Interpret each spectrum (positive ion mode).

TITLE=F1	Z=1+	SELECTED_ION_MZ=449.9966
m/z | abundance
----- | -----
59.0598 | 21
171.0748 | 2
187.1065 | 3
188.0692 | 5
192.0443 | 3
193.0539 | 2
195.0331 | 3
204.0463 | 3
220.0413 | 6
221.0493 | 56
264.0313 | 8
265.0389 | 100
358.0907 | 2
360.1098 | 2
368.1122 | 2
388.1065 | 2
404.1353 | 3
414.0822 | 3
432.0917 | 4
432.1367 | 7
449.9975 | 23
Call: No confident match or formula. Eluted at 66 s.

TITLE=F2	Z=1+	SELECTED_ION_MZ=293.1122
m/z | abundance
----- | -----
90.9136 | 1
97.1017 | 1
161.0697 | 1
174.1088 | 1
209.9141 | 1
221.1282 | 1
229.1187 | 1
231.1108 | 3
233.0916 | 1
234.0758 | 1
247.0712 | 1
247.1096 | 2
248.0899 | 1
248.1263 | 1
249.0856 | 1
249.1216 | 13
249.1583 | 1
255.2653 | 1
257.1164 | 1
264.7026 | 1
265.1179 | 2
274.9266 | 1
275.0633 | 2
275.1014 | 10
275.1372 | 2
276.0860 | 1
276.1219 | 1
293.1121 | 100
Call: Ion formula C14H17N2O5+; adduct and structure open. (p = 0.95). Eluted at 67 s.
Peaks:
- 293.1121 C14H17N2O5+ (precursor)
- 275.1014 C14H15N2O4+ (H2O lost)
- 249.1216 C13H17N2O3+ (CO2 lost)
- 249.0856 C12H13N2O4+ (C2H4O lost)
- 248.0899 C13H14NO4+ (CH3NO lost)
- 231.1108 C13H15N2O2+ (CH2O3 lost)
- 161.0697 C9H9N2O+ (C5H8O4 lost)

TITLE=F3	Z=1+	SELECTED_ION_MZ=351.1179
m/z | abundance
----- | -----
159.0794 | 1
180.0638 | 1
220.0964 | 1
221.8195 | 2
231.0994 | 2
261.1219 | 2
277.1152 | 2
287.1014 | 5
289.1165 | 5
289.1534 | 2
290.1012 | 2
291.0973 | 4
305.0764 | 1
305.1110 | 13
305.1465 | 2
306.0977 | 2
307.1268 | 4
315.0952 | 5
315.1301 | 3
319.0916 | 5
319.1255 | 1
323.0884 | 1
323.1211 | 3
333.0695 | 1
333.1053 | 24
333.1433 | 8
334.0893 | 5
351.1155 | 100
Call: Ion formula C16H19N2O7+; adduct and structure open. This ion alone may not settle the call. (p = 0.92). Eluted at 97 s.
Peaks:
- 351.1155 C16H19N2O7+ (precursor)
- 334.0893 C16H16NO7+ (NH3 lost)
- 333.1053 C16H17N2O6+ (H2O lost)
- 323.1211 C15H19N2O6+ (CO lost)
- 315.0952 C16H15N2O5+ (2 H2O lost)
- 307.1268 C15H19N2O5+ (CO2 lost)
- 305.1110 C15H17N2O5+ (CH2O2 lost)
- 290.1012 C15H16NO5+ (CH3NO2 lost)
- 289.1165 C15H17N2O4+ (CH2O3 lost)
- 287.1014 C15H15N2O4+ (CH2O2 + H2O lost)
- 261.1219 C14H17N2O3+ (C2H2O4 lost)
- 231.0994 C14H15O3+ (C2H4N2O4 lost)
- 180.0638 C9H10NO3+ (C7H9NO4 lost)
- 159.0794 C11H11O+ (C5H8N2O6 lost)

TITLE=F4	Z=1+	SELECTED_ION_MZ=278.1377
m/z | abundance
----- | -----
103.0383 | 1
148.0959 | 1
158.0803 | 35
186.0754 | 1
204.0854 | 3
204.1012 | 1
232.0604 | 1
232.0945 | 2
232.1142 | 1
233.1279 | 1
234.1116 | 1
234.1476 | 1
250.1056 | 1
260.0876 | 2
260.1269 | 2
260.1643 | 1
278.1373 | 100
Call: Best ion formula, uncertain: C15H20NO4+. (p = 0.85). Eluted at 126 s.
Peaks:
- 278.1373 C15H20NO4+ (precursor)
- 260.1269 C15H18NO3+ (H2O lost)
- 232.0945 C13H14NO3+ (C2H6O lost)
- 158.0803 C7H12NO3+ (C8H8O lost)

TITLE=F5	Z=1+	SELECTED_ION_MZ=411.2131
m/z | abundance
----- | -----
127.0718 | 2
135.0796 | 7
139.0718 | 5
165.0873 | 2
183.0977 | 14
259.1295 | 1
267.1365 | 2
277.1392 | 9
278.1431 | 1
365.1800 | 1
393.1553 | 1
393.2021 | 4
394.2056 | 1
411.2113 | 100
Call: Ion C21H27N6O3+, likely [M+H]+ of C21H26N6O3; structure open. Class: Benzene and substituted derivatives. (p = 0.91). Eluted at 319 s.
Peaks:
- 411.2113 C21H27N6O3+ (precursor)
- 393.2021 C21H25N6O2+ (H2O lost)
- 277.1392 C12H17N6O2+ (C9H10O lost)
- 183.0977 C6H11N6O+
- 165.0873 C6H9N6+
- 135.0796 C9H11O+
Structure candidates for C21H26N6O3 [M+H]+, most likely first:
- CC(C)(c1ccc(O)cc1)c1ccc(OCC(O)CNc2nc(N)nc(N)n2)cc1 (in silico) (21%)
- not listed (79%)

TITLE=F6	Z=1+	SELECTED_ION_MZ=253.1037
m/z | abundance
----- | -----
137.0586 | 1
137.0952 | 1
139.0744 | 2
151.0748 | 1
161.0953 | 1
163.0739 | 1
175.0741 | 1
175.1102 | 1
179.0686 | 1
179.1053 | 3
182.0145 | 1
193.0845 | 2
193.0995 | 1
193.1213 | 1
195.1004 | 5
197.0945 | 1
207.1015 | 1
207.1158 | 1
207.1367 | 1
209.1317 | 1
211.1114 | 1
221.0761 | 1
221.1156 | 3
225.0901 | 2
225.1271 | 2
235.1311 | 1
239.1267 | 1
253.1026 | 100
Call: Ion formula C11H18NaO5+; adduct and structure open. This ion alone may not settle the call. (p = 0.93). Eluted at 382 s.
Peaks:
- 253.1026 C11H18NaO5+ (precursor)
- 221.0761 C10H14NaO4+ (CH4O lost)
- 195.1004 C11H15O3+ (H3NaO2 lost)
- 193.0845 C11H13O3+ (H5NaO2 lost)
- 179.1053 C11H15O2+ (H3NaO3 lost)
- 179.0686 C10H11O3+ (CH7NaO2 lost)
- 175.0741 C11H11O2+ (H7NaO3 lost)
- 163.0739 C10H11O2+ (CH7NaO3 lost)
- 161.0953 C11H13O+ (H5NaO4 lost)
- 151.0748 C9H11O2+ (C2H7NaO3 lost)
- 139.0744 C8H11O2+ (C3H7NaO3 lost)
- 137.0952 C9H13O+ (C2H5NaO4 lost)
- 137.0586 C8H9O2+ (C3H9NaO3 lost)

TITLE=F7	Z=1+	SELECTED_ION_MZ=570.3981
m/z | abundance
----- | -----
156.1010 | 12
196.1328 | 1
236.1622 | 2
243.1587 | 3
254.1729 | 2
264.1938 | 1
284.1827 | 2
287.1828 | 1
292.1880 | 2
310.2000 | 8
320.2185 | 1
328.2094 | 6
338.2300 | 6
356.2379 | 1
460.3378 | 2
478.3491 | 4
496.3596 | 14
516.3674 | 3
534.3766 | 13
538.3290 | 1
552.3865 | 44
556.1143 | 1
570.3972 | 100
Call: Ion C31H56NO8+, likely [M+H]+ of C31H55NO8; structure open. (p = 0.75). Eluted at 412 s.
Peaks:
- 570.3972 C31H56NO8+ (precursor)
- 552.3865 C31H54NO7+ (H2O lost)
- 534.3766 C31H52NO6+ (2 H2O lost)
- 496.3596 C28H50NO6+ (C3H6O2 lost)
- 478.3491 C28H48NO5+ (C3H8O3 lost)
- 460.3378 C28H46NO4+ (C3H10O4 lost)
- 338.2300 C19H32NO4+
- 328.2094 C17H30NO5+
- 310.2000 C17H28NO4+
- 292.1880 C17H26NO3+
- 254.1729 C14H24NO3+
- 236.1622 C14H22NO2+
- 156.1010 C8H14NO2+

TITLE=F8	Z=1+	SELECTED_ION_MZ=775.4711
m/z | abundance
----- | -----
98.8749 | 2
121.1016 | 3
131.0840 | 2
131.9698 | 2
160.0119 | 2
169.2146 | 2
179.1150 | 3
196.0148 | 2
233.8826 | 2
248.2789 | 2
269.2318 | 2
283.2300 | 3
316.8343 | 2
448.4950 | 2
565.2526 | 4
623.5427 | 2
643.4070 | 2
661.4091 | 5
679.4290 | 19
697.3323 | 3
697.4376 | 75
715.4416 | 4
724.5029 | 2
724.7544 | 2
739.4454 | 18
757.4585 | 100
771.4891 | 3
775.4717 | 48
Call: No confident match or formula. Eluted at 427 s.

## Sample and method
Source given for the study: environmental samples
MS platform: LTQ Orbitrap Elite
Study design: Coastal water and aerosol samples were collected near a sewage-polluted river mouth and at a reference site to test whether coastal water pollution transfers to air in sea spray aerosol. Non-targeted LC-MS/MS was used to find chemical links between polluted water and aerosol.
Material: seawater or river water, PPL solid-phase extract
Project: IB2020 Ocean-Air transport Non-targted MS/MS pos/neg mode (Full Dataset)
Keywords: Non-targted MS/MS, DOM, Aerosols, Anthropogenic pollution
